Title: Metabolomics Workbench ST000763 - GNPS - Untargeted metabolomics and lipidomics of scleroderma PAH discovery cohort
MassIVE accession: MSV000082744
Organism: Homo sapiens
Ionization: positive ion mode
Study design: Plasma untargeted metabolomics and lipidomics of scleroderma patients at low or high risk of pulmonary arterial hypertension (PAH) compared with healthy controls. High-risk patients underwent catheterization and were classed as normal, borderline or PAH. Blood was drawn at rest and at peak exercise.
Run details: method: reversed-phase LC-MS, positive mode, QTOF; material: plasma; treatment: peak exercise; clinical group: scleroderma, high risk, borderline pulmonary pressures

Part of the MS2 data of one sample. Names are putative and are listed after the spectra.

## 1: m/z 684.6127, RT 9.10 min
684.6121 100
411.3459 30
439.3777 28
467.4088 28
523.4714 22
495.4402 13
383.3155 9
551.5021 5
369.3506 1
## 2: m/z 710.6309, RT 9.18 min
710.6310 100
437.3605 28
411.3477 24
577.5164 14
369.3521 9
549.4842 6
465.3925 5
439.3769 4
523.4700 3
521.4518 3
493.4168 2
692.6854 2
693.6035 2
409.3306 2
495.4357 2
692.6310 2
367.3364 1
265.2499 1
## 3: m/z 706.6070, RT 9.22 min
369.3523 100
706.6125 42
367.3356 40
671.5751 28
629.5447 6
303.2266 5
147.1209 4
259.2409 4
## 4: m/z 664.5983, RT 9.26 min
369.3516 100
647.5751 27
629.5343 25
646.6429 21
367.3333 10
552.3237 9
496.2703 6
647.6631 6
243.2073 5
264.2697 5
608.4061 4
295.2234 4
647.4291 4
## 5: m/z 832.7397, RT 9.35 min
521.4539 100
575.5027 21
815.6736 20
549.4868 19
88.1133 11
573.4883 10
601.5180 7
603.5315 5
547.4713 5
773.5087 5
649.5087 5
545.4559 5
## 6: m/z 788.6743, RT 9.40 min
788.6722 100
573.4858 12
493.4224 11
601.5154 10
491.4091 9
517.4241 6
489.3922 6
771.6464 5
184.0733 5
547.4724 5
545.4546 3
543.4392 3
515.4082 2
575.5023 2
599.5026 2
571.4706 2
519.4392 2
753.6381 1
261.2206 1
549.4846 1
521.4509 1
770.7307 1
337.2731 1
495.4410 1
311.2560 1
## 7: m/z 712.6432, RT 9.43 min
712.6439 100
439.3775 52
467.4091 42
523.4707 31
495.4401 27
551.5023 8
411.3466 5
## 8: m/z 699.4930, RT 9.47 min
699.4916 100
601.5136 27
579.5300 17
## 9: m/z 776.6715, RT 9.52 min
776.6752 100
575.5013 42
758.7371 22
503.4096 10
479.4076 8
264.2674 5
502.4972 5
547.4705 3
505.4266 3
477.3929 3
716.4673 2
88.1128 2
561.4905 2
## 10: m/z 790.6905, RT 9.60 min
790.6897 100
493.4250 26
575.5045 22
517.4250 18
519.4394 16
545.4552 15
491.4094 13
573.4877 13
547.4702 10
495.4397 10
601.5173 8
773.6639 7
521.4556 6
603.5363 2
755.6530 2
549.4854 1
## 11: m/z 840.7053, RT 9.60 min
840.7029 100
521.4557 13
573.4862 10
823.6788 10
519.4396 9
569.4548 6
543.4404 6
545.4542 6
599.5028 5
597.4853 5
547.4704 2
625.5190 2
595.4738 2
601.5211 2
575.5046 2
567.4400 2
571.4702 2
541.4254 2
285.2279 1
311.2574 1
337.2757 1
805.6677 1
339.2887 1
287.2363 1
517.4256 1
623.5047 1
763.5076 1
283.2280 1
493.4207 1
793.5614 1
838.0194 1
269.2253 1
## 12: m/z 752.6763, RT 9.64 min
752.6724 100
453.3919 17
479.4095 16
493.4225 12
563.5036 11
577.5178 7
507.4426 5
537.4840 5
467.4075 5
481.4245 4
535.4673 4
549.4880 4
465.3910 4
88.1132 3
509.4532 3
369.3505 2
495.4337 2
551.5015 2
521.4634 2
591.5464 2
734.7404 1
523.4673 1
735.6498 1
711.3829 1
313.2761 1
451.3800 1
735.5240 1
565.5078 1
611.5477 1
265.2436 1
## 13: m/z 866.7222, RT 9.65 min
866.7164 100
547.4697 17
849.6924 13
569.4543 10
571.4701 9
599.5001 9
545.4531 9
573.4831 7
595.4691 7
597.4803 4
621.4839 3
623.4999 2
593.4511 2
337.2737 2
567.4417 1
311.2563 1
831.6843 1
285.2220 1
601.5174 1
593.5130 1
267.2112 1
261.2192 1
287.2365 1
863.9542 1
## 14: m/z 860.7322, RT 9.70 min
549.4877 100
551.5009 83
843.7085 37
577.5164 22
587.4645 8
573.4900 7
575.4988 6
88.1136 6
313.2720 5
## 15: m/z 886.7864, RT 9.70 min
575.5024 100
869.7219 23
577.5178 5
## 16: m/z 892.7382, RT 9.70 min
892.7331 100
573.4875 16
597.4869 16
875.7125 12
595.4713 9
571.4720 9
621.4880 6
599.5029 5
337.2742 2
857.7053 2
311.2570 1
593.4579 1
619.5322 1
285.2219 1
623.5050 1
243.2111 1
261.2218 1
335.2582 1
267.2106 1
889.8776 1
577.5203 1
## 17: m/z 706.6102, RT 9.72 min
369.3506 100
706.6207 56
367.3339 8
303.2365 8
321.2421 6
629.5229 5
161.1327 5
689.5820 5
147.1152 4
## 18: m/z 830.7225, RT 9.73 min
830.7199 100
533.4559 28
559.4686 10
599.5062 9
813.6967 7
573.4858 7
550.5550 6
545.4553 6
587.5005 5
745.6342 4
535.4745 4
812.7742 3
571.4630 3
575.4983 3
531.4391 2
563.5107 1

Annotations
1 (684.6127): [M+NH4]+ of TG 38:0, C41H78O6 (rule-based lipid annotation).
Peaks: 684.6121 precursor; 551.5021 C35H67O4+; 523.4714 C33H63O4+; 495.4402 C31H59O4+; 467.4088 C29H55O4+; 439.3777 C27H51O4+; 411.3459 C25H47O4+; 383.3155 C23H43O4+; 369.3506 C27H45+
2 (710.6309): Level 3: TG 40:1 | C43H80O6 | [M+NH4]+.
Peaks: 710.6310 precursor; 693.6035 C43H81O6+ loss of NH3; 577.5164 C37H69O4+; 523.4700 C33H63O4+; 465.3925 C29H53O4+; 439.3769 C27H51O4+; 437.3605 C27H49O4+; 411.3477 C25H47O4+; 409.3306 C25H45O4+; 369.3521 C27H45+; 367.3364 C27H43+
3 (706.6070): [M+NH4]+ of CE 20:4;O, C47H76O3.
Peaks: 706.6125 precursor; 671.5751 C47H75O2+ loss of H2O + NH3; 369.3523 C27H45+; 367.3356 C27H43+; 259.2409 C19H31+
4 (664.5983): [M+NH4]+ of CE 18:3, C45H74O2 (rule-based lipid annotation).
Peaks: 647.5751 C45H75O2+ loss of NH3; 369.3516 C27H45+; 264.2697 C18H34N+
5 (832.7397): Composition C52H98NO6+; not identified further.
Peaks: 603.5315 C39H71O4+; 601.5180 C39H69O4+; 575.5027 C37H67O4+; 573.4883 C37H65O4+; 549.4868 C35H65O4+; 547.4713 C35H63O4+; 545.4559 C35H61O4+; 521.4539 C33H61O4+
6 (788.6743): Lipid: TG 46:4 (C49H86O6, [M+NH4]+). Only the total of carbons and double bonds is known.
Peaks: 788.6722 precursor; 771.6464 C49H87O6+ loss of NH3; 753.6381 C49H85O5+ loss of H2O + NH3; 601.5154 C39H69O4+; 599.5026 C39H67O4+; 575.5023 C37H67O4+; 573.4858 C37H65O4+; 571.4706 C37H63O4+; 549.4846 C35H65O4+; 547.4724 C35H63O4+; 545.4546 C35H61O4+; 543.4392 C35H59O4+; 519.4392 C33H59O4+; 517.4241 C33H57O4+; 515.4082 C33H55O4+; 495.4410 C31H59O4+; 493.4224 C31H57O4+; 491.4091 C31H55O4+; 489.3922 C31H53O4+; 337.2731 C21H37O3+; 261.2206 C18H29O+
7 (712.6432): Level 3: TG 40:0 | C43H82O6 | [M+NH4]+. Only the total of carbons and double bonds is known.
Peaks: 712.6439 precursor; 551.5023 C35H67O4+; 523.4707 C33H63O4+; 495.4401 C31H59O4+; 467.4091 C29H55O4+; 439.3775 C27H51O4+; 411.3466 C25H47O4+
8 (699.4930): Ion C37H73NaO8P+, likely [M+Na]+ of C37H73O8P; structure open.
Peaks: 699.4916 precursor; 601.5136 C37H70NaO4+ loss of H3PO4; 579.5300 C35H72NaO4+
9 (776.6715): triacylglycerol; TG 45:3; C48H86O6; [M+NH4]+.
Peaks: 776.6752 precursor; 575.5013 C37H67O4+; 561.4905 C36H65O4+; 547.4705 C35H63O4+; 505.4266 C32H57O4+; 503.4096 C32H55O4+; 502.4972 C34H64NO+; 479.4076 C30H55O4+; 477.3929 C30H53O4+; 264.2674 C18H34N+; 88.1128 C5H14N+
10 (790.6905): triacylglycerol; TG 46:3; C49H88O6; [M+NH4]+.
Peaks: 790.6897 precursor; 773.6639 C49H89O6+ loss of NH3; 755.6530 C49H87O5+ loss of H2O + NH3; 603.5363 C39H71O4+; 601.5173 C39H69O4+; 575.5045 C37H67O4+; 573.4877 C37H65O4+; 549.4854 C35H65O4+; 547.4702 C35H63O4+; 545.4552 C35H61O4+; 521.4556 C33H61O4+; 519.4394 C33H59O4+; 517.4250 C33H57O4+; 495.4397 C31H59O4+; 493.4250 C31H57O4+; 491.4094 C31H55O4+
11 (840.7053): Level 3: TG 50:6 | C53H90O6 | [M+NH4]+.
Peaks: 840.7029 precursor; 823.6788 C53H91O6+ loss of NH3; 805.6677 C53H89O5+ loss of H2O + NH3; 625.5190 C41H69O4+; 623.5047 C41H67O4+; 601.5211 C39H69O4+; 599.5028 C39H67O4+; 597.4853 C39H65O4+; 595.4738 C39H63O4+; 575.5046 C37H67O4+; 573.4862 C37H65O4+; 571.4702 C37H63O4+; 569.4548 C37H61O4+; 567.4400 C37H59O4+; 547.4704 C35H63O4+; 545.4542 C35H61O4+; 543.4404 C35H59O4+; 541.4254 C35H57O4+; 521.4557 C33H61O4+; 519.4396 C33H59O4+; 517.4256 C33H57O4+; 339.2887 C21H39O3+; 337.2757 C21H37O3+; 311.2574 C19H35O3+; 287.2363 C20H31O+; 283.2280 C17H31O3+; 269.2253 C20H29+
12 (752.6763): Composition C46H90NO6+; not identified further.
Peaks: 752.6724 precursor; 735.6498 C46H87O6+ loss of NH3; 577.5178 C37H69O4+; 563.5036 C36H67O4+; 551.5015 C35H67O4+; 549.4880 C35H65O4+; 507.4426 C32H59O4+; 493.4225 C31H57O4+; 481.4245 C30H57O4+; 479.4095 C30H55O4+; 467.4075 C29H55O4+; 465.3910 C29H53O4+; 453.3919 C28H53O4+; 451.3800 C28H51O4+; 369.3505 C27H45+
13 (866.7222): triacylglycerol; TG 52:7; C55H92O6; [M+NH4]+.
Peaks: 866.7164 precursor; 849.6924 C55H93O6+ loss of NH3; 831.6843 C55H91O5+ loss of H2O + NH3; 623.4999 C41H67O4+; 621.4839 C41H65O4+; 601.5174 C39H69O4+; 599.5001 C39H67O4+; 595.4691 C39H63O4+; 593.5130 C37H69O5+; 571.4701 C37H63O4+; 569.4543 C37H61O4+; 567.4417 C37H59O4+; 547.4697 C35H63O4+; 545.4531 C35H61O4+; 337.2737 C21H37O3+; 311.2563 C19H35O3+; 287.2365 C20H31O+; 285.2220 C20H29O+; 267.2112 C20H27+
14 (860.7322): Ion C53H98NO7+, likely [M+NH4]+ of C53H94O7; structure open.
Peaks: 843.7085 C53H95O7+ loss of NH3; 587.4645 C37H63O5+; 577.5164 C37H69O4+; 573.4900 C37H65O4+; 551.5009 C35H67O4+; 549.4877 C35H65O4+; 313.2720 C19H37O3+
15 (886.7864): Ion C56H104NO6+, likely [M+NH4]+ of C56H100O6; structure open. Likely class: Glycerolipids.
Peaks: 577.5178 C37H69O4+; 575.5024 C37H67O4+
16 (892.7382): Level 3: TG 54:8 | C57H94O6 | [M+NH4]+.
Peaks: 892.7331 precursor; 875.7125 C57H95O6+ loss of NH3; 857.7053 C57H93O5+ loss of H2O + NH3; 623.5050 C41H67O4+; 621.4880 C41H65O4+; 619.5322 C39H71O5+; 599.5029 C39H67O4+; 597.4869 C39H65O4+; 595.4713 C39H63O4+; 593.4579 C39H61O4+; 577.5203 C37H69O4+; 573.4875 C37H65O4+; 571.4720 C37H63O4+; 337.2742 C21H37O3+; 335.2582 C21H35O3+; 311.2570 C19H35O3+; 285.2219 C20H29O+; 267.2106 C20H27+; 261.2218 C18H29O+; 243.2111 C18H27+
17 (706.6102): [M+NH4]+ of CE 20:4;O, C47H76O3.
Peaks: 706.6207 precursor; 369.3506 C27H45+; 367.3339 C27H43+; 321.2421 C20H33O3+; 161.1327 C12H17+
18 (830.7225): Composition C52H96NO6+; not identified further.
Peaks: 830.7199 precursor; 813.6967 C52H93O6+ loss of NH3; 745.6342 C47H85O6+ loss of C5H11N; 599.5062 C39H67O4+; 587.5005 C38H67O4+; 573.4858 C37H65O4+; 571.4630 C36H61NO4+•; 550.5550 C36H72NO2+; 545.4553 C35H61O4+; 535.4745 C34H63O4+; 533.4559 C34H61O4+; 531.4391 C34H59O4+
